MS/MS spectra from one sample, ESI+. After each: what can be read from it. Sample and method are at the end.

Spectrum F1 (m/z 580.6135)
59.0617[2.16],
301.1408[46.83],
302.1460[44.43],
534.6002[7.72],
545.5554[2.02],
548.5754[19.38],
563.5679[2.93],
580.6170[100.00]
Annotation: No annotation. It comes off at 550 s.

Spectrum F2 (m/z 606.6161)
266.2834[15.72] "C18H36N+",
284.2922[2.74],
323.3324[1.04] "C22H43O+",
340.3607[6.59],
548.5822[6.29],
588.6092[21.64] "C40H78NO+ (H2O lost)",
589.5566[1.73],
606.6172[100.00] "C40H80NO2+ (precursor)"
Annotation: The ion is C40H80NO2+. Likely class: Sphingolipids. Estimated probability 1.00. It comes off at 517 s.
Structure candidates for C40H79NO2 [M+H]+, most likely first: N-[(E,2S,3R)-3-hydroxyoctadec-4-en-2-yl]docosanamide, CCCCCCCCCCCCCC=CC(O)C(C)NC(=O)CCCCCCCCCCCCCCCCCCCCC (0.43); CCCCCCCCCCCCCC=CC(O)CCNC(=O)CCCCCCCCCCCCCCCCCCCCC (in silico) (0.03); CCCCCCCCCCCCCC=CCC(CO)NC(=O)CCCCCCCCCCCCCCCCCCCCC (in silico) (0.03); none of these (0.51)

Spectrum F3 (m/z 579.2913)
301.0699[4.76],
301.1403[100.00] "C16H22NaO4+",
562.5480[4.97],
562.5766[4.00],
579.2964[17.06] "C32H44NaO8+ (precursor)"
Annotation: The ion is C32H44NaO8+. Estimated probability 0.91. It comes off at 525 s.

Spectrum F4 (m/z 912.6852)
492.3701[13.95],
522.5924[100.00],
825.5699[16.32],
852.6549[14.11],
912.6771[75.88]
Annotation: No confident match or formula. It comes off at 513 s.

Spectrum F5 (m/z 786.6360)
339.2905[3.65] "C21H39O3+",
390.2757[2.20] "C20H41NO4P+",
392.2932[20.58],
395.3527[43.29] "C25H47O3+",
397.3678[5.11] "C25H49O3+",
448.3566[2.50] "C24H51NO4P+",
518.3607[3.18] "C27H53NO6P+",
645.6168[17.05] "C43H81O3+ (C2H8NO4P lost)",
768.6252[2.17] "C45H87NO6P+ (H2O lost)",
786.6356[100.00] "C45H89NO7P+ (precursor)"
Annotation: C45H89NO7P+; most likely C45H88NO7P as [M+H]+. No structure assigned. Likely class: Glycerophospholipids. Estimated probability 1.00. It comes off at 520 s.

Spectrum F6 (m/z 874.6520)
184.0729[96.69],
185.0760[35.69],
186.0772[11.55],
689.6449[100.00] "C45H85O4+ (C3H8NO6P lost)",
871.9199[10.29]
Annotation: phosphatidylserine; PS 42:1; C48H92NO10P; [M+H]+. It comes off at 526 s.

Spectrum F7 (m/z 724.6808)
339.2897[43.31] "C21H39O3+",
425.3995[52.78] "C27H53O3+",
689.6437[100.00] "C45H85O4+ (H2O + NH3 lost)",
707.6495[8.39],
724.6811[40.84] "C45H90NO5+ (precursor)"
Annotation: C45H90NO5+; most likely C45H86O5 as [M+NH4]+. No structure assigned. Likely class: Glycerolipids. Estimated probability 1.00. It comes off at 579 s.

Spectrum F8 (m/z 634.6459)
266.2838[19.42] "C18H36N+",
268.2999[1.85] "C18H38N+",
284.2951[2.99] "C18H38NO+",
368.3892[7.23] "C24H50NO+",
616.6387[27.83] "C42H82NO+ (H2O lost)",
617.4222[1.16],
634.6497[100.00] "C42H84NO2+ (precursor)"
Annotation: The ion is C42H84NO2+. Estimated probability 1.00. It comes off at 538 s.

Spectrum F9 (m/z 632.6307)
252.2683[2.03] "C17H34N+",
264.2674[27.12] "C18H34N+",
282.2786[3.94] "C18H36NO+",
354.4103[41.41] "C24H52N+",
614.6282[5.06],
632.6318[100.00] "C42H82NO2+ (precursor)"
Annotation: The ion is C42H82NO2+. Likely class: Sphingolipids. Estimated probability 1.00. It comes off at 538 s.

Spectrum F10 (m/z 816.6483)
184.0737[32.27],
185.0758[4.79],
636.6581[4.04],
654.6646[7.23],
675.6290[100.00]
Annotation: Not annotated. It comes off at 520 s.

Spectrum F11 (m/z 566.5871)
282.3124[5.35],
300.3218[1.29],
328.3637[1.20],
370.3721[2.99],
480.5499[3.75] "C33H70N+ (C4H6O2 lost)",
520.5803[26.95] "C36H74N+ (CH2O2 lost)",
548.5756[13.23] "C37H74NO+ (H2O lost)",
564.7644[1.23],
566.5864[100.00] "C37H76NO2+ (precursor)"
Annotation: C37H76NO2+; most likely C37H75NO2 as [M+H]+. No structure assigned. Estimated probability 0.95. It comes off at 568 s.

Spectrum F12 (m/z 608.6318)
59.0634[0.91],
268.2992[13.75] "C18H38N+",
286.3098[2.02] "C18H40NO+",
286.3270[0.86],
340.3579[5.32] "C22H46NO+",
496.2775[1.06],
521.5375[1.23],
550.5901[9.74] "C37H76NO+ (C3H6O lost)",
590.6234[19.10] "C40H80NO+ (H2O lost)",
591.6169[0.79],
608.6335[100.00] "C40H82NO2+ (precursor)"
Annotation: C40H82NO2+; most likely C40H81NO2 as [M+H]+. No structure assigned. Likely class: Fatty Acyls. Estimated probability 0.96. It comes off at 538 s.
Structure candidates for C40H81NO2 [M+H]+, most likely first: N-[(2S,3R)-3-hydroxyoctadecan-2-yl]docosanamide, CCCCCCCCCCCCCCCCCCCCCC(=O)NC(C)C(O)CCCCCCCCCCCCCCC (0.30); CCCCCCCCCCCCCCCCCCCCCC(=O)NC(CO)CCCCCCCCCCCCCCCC (in silico) (0.05); none of these (0.65)

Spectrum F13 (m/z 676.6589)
252.2700[3.07] "C17H34N+",
264.2687[16.16] "C18H34N+",
280.2990[1.49] "C19H38N+",
282.2802[2.58] "C18H36NO+",
292.3015[6.09] "C20H38N+",
310.3109[1.23] "C20H40NO+",
412.4246[1.50],
438.5033[0.98] "C30H64N+",
641.6024[0.96],
646.6508[6.82] "C43H84NO2+ (CH2O lost)",
658.6513[23.46] "C44H84NO2+ (H2O lost)",
659.5891[0.97],
676.6586[100.00] "C44H86NO3+ (precursor)"
Annotation: ceramide; Cer 44:2;O2; C44H85NO3; [M+H]+. Only the total of carbons and double bonds is known. It comes off at 520 s.

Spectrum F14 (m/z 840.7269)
264.2689[18.08] "C18H34N+",
642.6543[14.16] "C44H84NO+ (C6H14O7 lost)",
660.6664[45.31] "C44H86NO2+ (C6H12O6 lost)",
678.6779[6.11] "C44H88NO3+ (C6H10O5 lost)",
822.7199[100.00] "C50H96NO7+ (H2O lost)",
840.7301[44.41] "C50H98NO8+ (precursor)"
Annotation: C50H98NO8+; most likely C50H97NO8 as [M+H]+. No structure assigned. Likely class: Sphingolipids. Estimated probability 0.99. It comes off at 528 s.

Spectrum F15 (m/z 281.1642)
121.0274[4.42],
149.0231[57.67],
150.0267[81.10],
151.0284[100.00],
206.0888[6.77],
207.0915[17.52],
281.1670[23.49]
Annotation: Not annotated. It comes off at 568 s.

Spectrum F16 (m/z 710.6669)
264.2689[12.59] "C18H34N+",
325.2787[5.01],
339.2867[26.76],
411.3814[26.22] "C26H51O3+",
530.5234[4.74],
675.6281[100.00] "C44H83O4+ (H2O + NH3 lost)",
693.6393[5.93] "C44H85O5+ (NH3 lost)",
710.6589[47.75] "C44H88NO5+ (precursor)"
Annotation: diacylglycerol; DG 18:1_23:0; C44H84O5; [M+NH4]+. Chain lengths come from the fragments; sn-positions and double-bond positions are open. It comes off at 571 s.

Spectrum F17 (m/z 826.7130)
264.2686[18.13] "C18H34N+",
628.6386[13.77] "C43H82NO+ (C6H14O7 lost)",
646.6502[43.26] "C43H84NO2+ (C6H12O6 lost)",
664.6602[5.73] "C43H86NO3+ (C6H10O5 lost)",
808.7029[100.00] "C49H94NO7+ (H2O lost)",
826.7112[57.57] "C49H96NO8+ (precursor)"
Annotation: C49H96NO8+; most likely C49H95NO8 as [M+H]+. No structure assigned. Likely class: Sphingolipids. Estimated probability 0.99. It comes off at 518 s.

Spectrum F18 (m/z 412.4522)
282.3152[42.38] "C19H40N+ (C8H18O lost)",
283.3235[8.33],
284.3313[18.21] "C19H42N+ (C8H16O lost)",
300.3264[51.71] "C19H42NO+ (C8H16 lost)",
368.4254[2.29] "C25H54N+ (C2H4O lost)",
412.4510[100.00] "C27H58NO+ (precursor)"
Annotation: C27H58NO+; most likely C27H58NO as [M]+. No structure assigned. Likely class: Organonitrogen compounds. Estimated probability 0.92. It comes off at 547 s.

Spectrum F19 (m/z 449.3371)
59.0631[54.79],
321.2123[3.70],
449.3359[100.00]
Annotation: Unknown. It comes off at 525 s.

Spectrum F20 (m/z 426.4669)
324.3608[3.58] "C22H46N+ (C6H14O lost)",
338.3782[82.86] "C23H48N+ (C5H12O lost)",
339.3870[11.17],
340.3940[8.50] "C23H50N+ (C5H10O lost)",
356.3890[56.01] "C23H50NO+ (C5H10 lost)",
382.4411[4.30] "C26H56N+ (C2H4O lost)",
426.4666[100.00] "C28H60NO+ (precursor)"
Annotation: The ion is C28H60NO+. Likely class: Organonitrogen compounds. Estimated probability 0.98. It comes off at 566 s.

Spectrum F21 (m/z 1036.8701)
264.2683[4.48] "C18H34N+",
574.5555[15.54] "C38H72NO2+",
592.5664[12.24] "C38H74NO3+",
1018.8651[100.00] "C62H116NO9+ (H2O lost)",
1036.8696[38.57] "C62H118NO10+ (precursor)"
Annotation: C62H118NO10+; most likely C62H117NO10 as [M+H]+. No structure assigned. Likely class: Sphingolipids. Estimated probability 0.98. It comes off at 569 s.
Structure candidates for C62H117NO10 [M+H]+, most likely first: CCCCCCC=CCCCCCCCCCC(=O)OC1C(OCC(NC(=O)C(O)CCCCCCCCCCCCCCCCCC)C(O)C=CCCCCCCCCCCCCC)OC(CO)C(O)C1O (0.30); CCCCCCC=CCCCCCCCCCC(=O)OC1C(OCC(NC(=O)C(O)CCCCCCCCCCCCCCCCCCCC)C(O)C=CCCCCCCCCCCC)OC(CO)C(O)C1O (0.05); none of these (0.65)

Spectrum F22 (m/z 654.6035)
339.2895[30.21] "C21H39O3+",
341.3079[5.64],
353.2988[6.89],
355.3221[24.94] "C22H43O3+",
383.3449[4.07],
596.6023[5.76],
596.6234[13.36],
619.5643[100.00] "C40H75O4+ (H2O + NH3 lost)",
636.6341[11.65],
636.6686[6.30],
637.5703[16.11]
Annotation: [M+NH4]+ of DG 18:1_19:0, C40H76O5 (rule-based lipid annotation). It comes off at 522 s.

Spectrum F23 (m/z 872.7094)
124.9995[1.87] "C2H6O4P+",
184.0723[19.70] "C5H15NO4P+",
184.8559[0.81],
184.9610[0.81],
608.4651[2.02] "C32H67NO7P+",
869.9254[6.26],
872.7096[100.00] "C50H99NO8P+ (precursor)"
Annotation: Fragments are those of a phosphatidylcholine. Mass fits PC 42:1, C50H98NO8P, as [M+H]+. It comes off at 529 s.

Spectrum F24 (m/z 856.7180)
184.0725[11.30] "C9H12O4+•",
658.6442[5.09],
676.6594[57.91] "C44H86NO3+ (C6H12O6 lost)",
694.6724[100.00] "C44H88NO4+ (C6H10O5 lost)",
715.6541[9.67],
838.7169[6.62] "C50H96NO8+ (H2O lost)"
Annotation: Lipid HexCer 44:0;O4 (C50H99NO10, [M+H-H2O]+); chains and positions are not fixed. Estimated probability 0.98. It comes off at 511 s.

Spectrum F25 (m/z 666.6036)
264.2698[4.72] "C18H34N+",
337.2746[15.37] "C21H37O3+",
339.2894[4.70] "C21H39O3+",
341.3053[31.71] "C21H41O3+",
365.3040[23.14] "C23H41O3+",
367.3228[5.87] "C23H43O3+",
369.3383[20.06] "C23H45O3+",
630.6276[4.54],
631.5661[100.00] "C41H75O4+ (H2O + NH3 lost)",
648.6426[28.05],
649.5799[9.88] "C41H77O5+ (NH3 lost)",
666.5989[80.66] "C41H80NO5+ (precursor)"
Annotation: diacylglycerol; DG 38:2; C41H76O5; [M+NH4]+. It comes off at 515 s.

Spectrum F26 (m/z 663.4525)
262.2502[1.38],
265.2694[1.96],
327.0772[1.99],
339.2932[2.49],
383.1410[2.95] "C22H24O4P+",
439.2045[8.86] "C26H32O4P+",
495.2658[27.61] "C30H40O4P+ (C12H24 lost)",
551.3285[26.46] "C34H48O4P+ (C8H16 lost)",
576.6074[1.26],
607.3912[26.49] "C38H56O4P+ (C4H8 lost)",
645.6355[10.61],
646.6409[1.17],
663.4506[100.00] "C42H64O4P+ (precursor)"
Annotation: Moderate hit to Tris(2,4-di-tert-butylphenyl)phosphate, CC(C)(C)c1ccc(OP(=O)(Oc2ccc(C(C)(C)C)cc2C(C)(C)C)Oc2ccc(C(C)(C)C)cc2C(C)(C)C)c(C(C)(C)C)c1; C42H63O4P as [M+H]+. The formula is firmer than the structure. Belongs to Organic acids and derivatives / Organic phosphoric acids and derivatives. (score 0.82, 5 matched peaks). It comes off at 528 s.

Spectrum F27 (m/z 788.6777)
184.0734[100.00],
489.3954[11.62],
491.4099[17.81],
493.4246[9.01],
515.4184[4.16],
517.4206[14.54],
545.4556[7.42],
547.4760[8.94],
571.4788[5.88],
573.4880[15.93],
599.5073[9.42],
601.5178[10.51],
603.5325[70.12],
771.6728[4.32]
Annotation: No annotation. It comes off at 563 s.

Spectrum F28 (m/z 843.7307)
184.0726[23.88] "C5H15NO4P+",
662.6672[1.02],
663.6746[2.03] "C43H87N2O2+ (C6H13O4P lost)",
825.7258[10.46] "C49H98N2O5P+ (H2O lost)",
843.7300[100.00] "C49H100N2O6P+ (precursor)"
Annotation: sphingomyelin; SM 44:1;O2; C49H99N2O6P; [M+H]+. Only the total of carbons and double bonds is known. It comes off at 526 s.

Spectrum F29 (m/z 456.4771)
58.0664[1.71],
338.3776[24.35] "C23H48N+ (C6H14O2 lost)",
340.3937[1.94] "C23H50N+ (C6H12O2 lost)",
400.4145[39.53] "C25H54NO2+ (C4H8 lost)",
410.4376[3.00] "C27H56NO+ (C2H6O lost)",
456.4787[100.00] "C29H62NO2+ (precursor)"
Annotation: The ion is C29H62NO2+. Estimated probability 0.97. It comes off at 519 s.

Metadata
Species: Mus musculus
Sample: material: sciatic nerve; strain: C57BL/6; treatment: high-fat diet, diet reversed to control; time: 24 weeks of age
Project: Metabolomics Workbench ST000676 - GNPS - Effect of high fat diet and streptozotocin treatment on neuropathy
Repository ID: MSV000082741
